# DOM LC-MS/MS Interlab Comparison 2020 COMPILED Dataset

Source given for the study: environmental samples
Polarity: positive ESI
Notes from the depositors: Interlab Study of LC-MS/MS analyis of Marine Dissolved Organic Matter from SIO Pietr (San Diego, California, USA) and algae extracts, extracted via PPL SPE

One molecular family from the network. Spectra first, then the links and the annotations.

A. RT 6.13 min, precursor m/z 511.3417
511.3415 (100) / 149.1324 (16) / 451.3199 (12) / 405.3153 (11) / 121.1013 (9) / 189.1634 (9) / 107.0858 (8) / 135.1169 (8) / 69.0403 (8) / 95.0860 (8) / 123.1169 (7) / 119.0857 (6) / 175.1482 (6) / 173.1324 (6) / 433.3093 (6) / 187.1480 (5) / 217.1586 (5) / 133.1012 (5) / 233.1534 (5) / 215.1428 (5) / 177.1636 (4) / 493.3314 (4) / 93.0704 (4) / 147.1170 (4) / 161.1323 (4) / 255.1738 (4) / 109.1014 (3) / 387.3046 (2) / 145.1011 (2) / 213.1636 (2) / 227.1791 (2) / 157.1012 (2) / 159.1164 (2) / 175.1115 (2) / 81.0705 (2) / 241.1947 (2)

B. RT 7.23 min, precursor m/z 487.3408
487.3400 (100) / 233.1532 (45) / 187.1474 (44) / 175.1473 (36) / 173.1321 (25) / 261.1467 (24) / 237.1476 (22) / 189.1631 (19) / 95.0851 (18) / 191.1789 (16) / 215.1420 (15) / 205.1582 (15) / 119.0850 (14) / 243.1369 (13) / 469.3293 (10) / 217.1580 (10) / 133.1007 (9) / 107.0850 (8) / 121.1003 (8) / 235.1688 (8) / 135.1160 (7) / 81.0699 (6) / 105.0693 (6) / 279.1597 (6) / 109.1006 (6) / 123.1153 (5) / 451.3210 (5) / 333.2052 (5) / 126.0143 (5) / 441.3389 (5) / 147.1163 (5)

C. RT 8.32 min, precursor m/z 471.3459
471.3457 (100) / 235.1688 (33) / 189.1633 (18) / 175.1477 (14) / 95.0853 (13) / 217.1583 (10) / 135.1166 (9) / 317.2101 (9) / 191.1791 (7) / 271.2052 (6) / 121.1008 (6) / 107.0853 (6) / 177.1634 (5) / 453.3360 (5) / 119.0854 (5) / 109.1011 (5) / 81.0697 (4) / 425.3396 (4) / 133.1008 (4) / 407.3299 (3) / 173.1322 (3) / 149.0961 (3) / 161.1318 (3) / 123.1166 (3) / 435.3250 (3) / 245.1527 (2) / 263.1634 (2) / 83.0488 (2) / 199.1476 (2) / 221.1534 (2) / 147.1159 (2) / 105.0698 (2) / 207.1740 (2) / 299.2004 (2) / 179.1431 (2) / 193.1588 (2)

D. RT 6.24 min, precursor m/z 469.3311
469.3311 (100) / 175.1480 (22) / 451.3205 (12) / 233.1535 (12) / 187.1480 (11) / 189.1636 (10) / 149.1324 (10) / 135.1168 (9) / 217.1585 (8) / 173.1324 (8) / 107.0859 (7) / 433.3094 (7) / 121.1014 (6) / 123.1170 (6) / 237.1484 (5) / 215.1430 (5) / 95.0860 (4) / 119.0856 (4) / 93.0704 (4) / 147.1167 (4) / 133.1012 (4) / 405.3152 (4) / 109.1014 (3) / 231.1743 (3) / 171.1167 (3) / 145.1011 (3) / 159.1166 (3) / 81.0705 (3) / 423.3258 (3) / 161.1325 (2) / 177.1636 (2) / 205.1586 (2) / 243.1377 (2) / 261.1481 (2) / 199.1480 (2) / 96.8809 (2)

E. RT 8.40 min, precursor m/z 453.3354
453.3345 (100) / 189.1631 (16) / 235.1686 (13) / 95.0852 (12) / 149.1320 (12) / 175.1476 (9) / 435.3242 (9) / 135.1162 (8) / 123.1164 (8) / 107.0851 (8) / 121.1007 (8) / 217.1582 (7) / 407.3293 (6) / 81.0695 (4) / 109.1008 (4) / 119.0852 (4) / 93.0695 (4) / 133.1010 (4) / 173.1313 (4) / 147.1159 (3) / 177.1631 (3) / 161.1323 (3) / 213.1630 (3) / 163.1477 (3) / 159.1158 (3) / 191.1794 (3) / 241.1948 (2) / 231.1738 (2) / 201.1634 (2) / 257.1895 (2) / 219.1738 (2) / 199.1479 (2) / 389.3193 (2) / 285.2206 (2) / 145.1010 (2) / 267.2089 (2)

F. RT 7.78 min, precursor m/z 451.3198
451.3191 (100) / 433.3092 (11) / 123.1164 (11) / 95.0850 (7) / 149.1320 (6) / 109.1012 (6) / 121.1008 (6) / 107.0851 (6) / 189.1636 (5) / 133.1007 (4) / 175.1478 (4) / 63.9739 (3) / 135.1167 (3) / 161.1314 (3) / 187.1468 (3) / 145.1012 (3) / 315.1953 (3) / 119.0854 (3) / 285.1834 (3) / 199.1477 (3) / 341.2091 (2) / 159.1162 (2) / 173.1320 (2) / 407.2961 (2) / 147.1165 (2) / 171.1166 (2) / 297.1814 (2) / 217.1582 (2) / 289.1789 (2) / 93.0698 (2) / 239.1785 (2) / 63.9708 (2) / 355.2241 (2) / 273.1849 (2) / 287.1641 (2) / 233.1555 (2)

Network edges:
D to C: +2.0147, +H2
E to C: +18.0105, +H2O
C to B: +15.9949, +O
D to A: +42.0106, +C2H2O
F to D: +18.0114, +H2O

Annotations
C: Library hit: enoxolone; C30H46O4; [M+H]+; CC1(C(=O)O)CCC2(C)CCC3(C)C(=CC(=O)C4C5(C)CCC(O)C(C)(C)C5CCC43C)C2C1. The isomer CC1(C(=O)O)CCC2(C)CCC3(C)C(=C2C1)CC(=O)C1C2(C)CCC(O)C(C)(C)C2CCC13C fits about as well.
D: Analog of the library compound (C=C(C)C1CCC2(C(=O)O)CCC3(C)C(CCC4C5(C)CCC(=O)C(C)(C)C5C(O)CC43C)C12); mass difference -2.0157, -H2. Ion C30H45O4+, neutral C30H44O4. The scaffold is a hypothesis.
E: Ion formula C30H45O3+; adduct and structure open.
B: Ion formula C30H47O5+; adduct and structure open.
A: Ion formula C32H47O5+; adduct and structure open.
F: Ion formula C30H43O3+; adduct and structure open.
